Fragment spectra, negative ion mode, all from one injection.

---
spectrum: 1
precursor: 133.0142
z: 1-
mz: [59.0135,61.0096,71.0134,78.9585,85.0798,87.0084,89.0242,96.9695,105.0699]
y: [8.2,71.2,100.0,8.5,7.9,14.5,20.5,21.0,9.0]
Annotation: Composition C4H5O5-; not identified further. Eluted at 3.1 min. CE 40.
Assigned peaks: 89.0242 C3H5O3-; 87.0084 C3H3O3-; 71.0134 C3H3O2-; 59.0135 C2H3O2-

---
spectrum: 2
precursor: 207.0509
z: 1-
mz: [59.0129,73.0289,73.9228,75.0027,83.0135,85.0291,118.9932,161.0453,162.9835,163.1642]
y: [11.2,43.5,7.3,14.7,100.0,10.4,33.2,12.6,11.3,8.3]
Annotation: Composition C7H11O7-; not identified further. Eluted at 3.1 min. CE 40.
Assigned peaks: 161.0453 C6H9O5-; 85.0291 C4H5O2-; 83.0135 C4H3O2-; 73.0289 C3H5O2-; 59.0129 C2H3O2-

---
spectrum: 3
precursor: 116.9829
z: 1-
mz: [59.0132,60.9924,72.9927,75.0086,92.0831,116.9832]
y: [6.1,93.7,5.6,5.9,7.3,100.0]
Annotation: Likely formula C3H2O5 ([M-H]-, ion C3HO5-). Eluted at 3.1 min. CE 40.
Assigned peaks: 116.9832 precursor; 72.9927 C2HO3-; 60.9924 CHO3-
Chance of each structure for C3H2O5 [M-H]-: carboxy 2-oxoacetate, O=CC(=O)OC(=O)O (16%); O=C1OC(=O)C(O)O1 (in silico) (11%); 1,2,6,7-tetraoxaspiro[2.4]heptan-4-one, O=C1COOC12OO2 (3%); Mesoxalic acid, O=C(O)C(=O)C(=O)O (3%); none of these (67%)

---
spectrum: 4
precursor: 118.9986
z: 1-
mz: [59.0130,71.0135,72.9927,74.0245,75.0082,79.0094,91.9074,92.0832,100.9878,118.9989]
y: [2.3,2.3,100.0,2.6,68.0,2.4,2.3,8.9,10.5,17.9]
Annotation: Composition C3H3O5-; not identified further. Eluted at 3.2 min. CE 40.
Assigned peaks: 118.9989 precursor; 100.9878 C3HO4-; 75.0082 C2H3O3-; 72.9927 C2HO3-

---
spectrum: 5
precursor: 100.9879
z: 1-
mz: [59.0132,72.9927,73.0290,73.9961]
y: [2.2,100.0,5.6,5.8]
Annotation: Likely formula C3H2O4 ([M-H]-, ion C3HO4-). Eluted at 3.3 min. CE 40.
Assigned peaks: 72.9927 C2HO3-
Chance of each structure: 4-hydroxyoxetane-2,3-dione, O=C1OC(O)C1=O as [M-H]- (13%); 2,3-Dioxopropanoic acid, O=CC(=O)C(=O)O as [M-H]- (9%); 2,5,6-trioxatricyclo[2.1.1.01,4]hexan-3-ol, OC1OC23OC12O3 as [M-H]- (6%); formyl 2-oxoacetate, O=COC(=O)C=O as [M-H]- (4%); Tartronic acid, O=C(O)C(O)C(=O)O as [M-H-H2O]- (3%); none of these (65%)

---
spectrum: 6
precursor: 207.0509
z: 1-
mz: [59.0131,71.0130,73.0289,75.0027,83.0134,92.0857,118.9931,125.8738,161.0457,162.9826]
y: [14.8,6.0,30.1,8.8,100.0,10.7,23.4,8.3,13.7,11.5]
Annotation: Composition C7H11O7-; not identified further. Eluted at 3.3 min. CE 40.
Assigned peaks: 161.0457 C6H9O5-; 83.0134 C4H3O2-; 73.0289 C3H5O2-; 71.0130 C3H3O2-; 59.0131 C2H3O2-

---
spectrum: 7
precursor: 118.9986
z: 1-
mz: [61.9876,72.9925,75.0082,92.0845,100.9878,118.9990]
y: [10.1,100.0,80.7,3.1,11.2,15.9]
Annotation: Composition C3H3O5-; not identified further. Eluted at 3.4 min. CE 40.
Assigned peaks: 118.9990 precursor; 100.9878 C3HO4-; 75.0082 C2H3O3-; 72.9925 C2HO3-

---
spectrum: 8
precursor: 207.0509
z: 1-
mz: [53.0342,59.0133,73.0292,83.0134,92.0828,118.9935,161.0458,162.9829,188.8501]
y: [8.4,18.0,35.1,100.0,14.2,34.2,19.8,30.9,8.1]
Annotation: Composition C7H11O7-; not identified further. Eluted at 3.5 min. CE 40.
Assigned peaks: 161.0458 C6H9O5-; 83.0134 C4H3O2-; 73.0292 C3H5O2-; 59.0133 C2H3O2-

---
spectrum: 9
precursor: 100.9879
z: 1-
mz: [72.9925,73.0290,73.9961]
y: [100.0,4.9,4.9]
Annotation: Likely formula C3H2O4 ([M-H]-, ion C3HO4-). Eluted at 3.5 min. CE 40.
Assigned peaks: 72.9925 C2HO3-
Chance of each structure: 4-hydroxyoxetane-2,3-dione, O=C1OC(O)C1=O as [M-H]- (13%); 2,3-Dioxopropanoic acid, O=CC(=O)C(=O)O as [M-H]- (9%); 2,5,6-trioxatricyclo[2.1.1.01,4]hexan-3-ol, OC1OC23OC12O3 as [M-H]- (6%); formyl 2-oxoacetate, O=COC(=O)C=O as [M-H]- (4%); Tartronic acid, O=C(O)C(O)C(=O)O as [M-H-H2O]- (3%); none of these (65%)

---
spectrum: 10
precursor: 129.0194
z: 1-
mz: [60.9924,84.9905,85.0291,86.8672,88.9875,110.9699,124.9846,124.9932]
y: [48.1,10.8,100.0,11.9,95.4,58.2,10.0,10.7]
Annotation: Composition C5H5O4-; not identified further. Eluted at 3.6 min. CE 40.
Assigned peaks: 88.9875 C2HO4-; 85.0291 C4H5O2-; 60.9924 CHO3-

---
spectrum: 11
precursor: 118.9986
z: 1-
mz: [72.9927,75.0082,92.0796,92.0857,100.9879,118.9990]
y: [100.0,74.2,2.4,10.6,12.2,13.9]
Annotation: Composition C3H3O5-; not identified further. Eluted at 3.6 min. CE 40.
Assigned peaks: 118.9990 precursor; 100.9879 C3HO4-; 75.0082 C2H3O3-; 72.9927 C2HO3-

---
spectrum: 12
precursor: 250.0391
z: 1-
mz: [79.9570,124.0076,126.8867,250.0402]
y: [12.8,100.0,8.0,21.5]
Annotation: Likely formula C8H13NO6S ([M-H]-, ion C8H12NO6S-). Eluted at 3.6 min. CE 40.
Assigned peaks: 250.0402 precursor; 124.0076 C2H6NO3S-

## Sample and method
Source: Canis lupus familiaris
MS platform: Thermo Q Exactive Orbitrap
Material: serum
This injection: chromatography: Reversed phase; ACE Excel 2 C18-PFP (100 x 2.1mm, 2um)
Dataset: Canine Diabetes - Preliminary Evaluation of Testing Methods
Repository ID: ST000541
